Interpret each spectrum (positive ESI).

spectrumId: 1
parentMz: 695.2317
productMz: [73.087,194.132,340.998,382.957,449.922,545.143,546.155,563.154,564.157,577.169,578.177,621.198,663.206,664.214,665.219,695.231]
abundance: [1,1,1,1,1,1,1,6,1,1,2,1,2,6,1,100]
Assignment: No annotation. Energy setting: 27.5.

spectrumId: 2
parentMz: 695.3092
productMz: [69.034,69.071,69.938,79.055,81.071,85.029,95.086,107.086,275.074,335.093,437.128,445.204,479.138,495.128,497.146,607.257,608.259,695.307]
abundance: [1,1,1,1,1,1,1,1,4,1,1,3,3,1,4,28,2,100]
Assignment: Unassigned. Energy setting: 27.5.

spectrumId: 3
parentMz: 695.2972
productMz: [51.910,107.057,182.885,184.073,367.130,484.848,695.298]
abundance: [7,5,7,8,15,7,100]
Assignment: Unassigned. Energy setting: 27.5.

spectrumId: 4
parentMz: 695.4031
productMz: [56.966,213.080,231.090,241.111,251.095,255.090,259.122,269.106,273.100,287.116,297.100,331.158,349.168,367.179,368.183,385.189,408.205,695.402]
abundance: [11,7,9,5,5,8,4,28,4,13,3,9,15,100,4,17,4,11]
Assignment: Unassigned. Energy setting: 27.5.

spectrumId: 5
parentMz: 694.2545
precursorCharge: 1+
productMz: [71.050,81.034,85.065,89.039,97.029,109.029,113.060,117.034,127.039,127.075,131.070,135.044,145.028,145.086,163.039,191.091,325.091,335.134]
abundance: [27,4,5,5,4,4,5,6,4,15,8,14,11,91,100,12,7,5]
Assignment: Likely formula C29H40O18 ([M+NH4]+, ion C29H44NO18+). Energy setting: 27.5.
Peaks: m/z 335.134 C14H23O9+ | m/z 325.091 C15H17O8+ | m/z 191.091 C8H15O5+ | m/z 163.039 C9H7O3+ | m/z 145.086 C7H13O3+ | m/z 145.028 C9H5O2+ | m/z 135.044 C8H7O2+ | m/z 131.070 C6H11O3+ | m/z 127.075 C7H11O2+ | m/z 127.039 C6H7O3+ | m/z 117.034 C8H5O+ | m/z 113.060 C6H9O2+ | m/z 97.029 C5H5O2+ | m/z 89.039 C7H5+ | m/z 85.065 C5H9O+ | m/z 71.050 C4H7O+

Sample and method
Source given for the study: Clematis chinensis
MS platform: Q Exactive
Project: Reference metabolome of Clematis chinensis, several tissues, redundant spectra removed
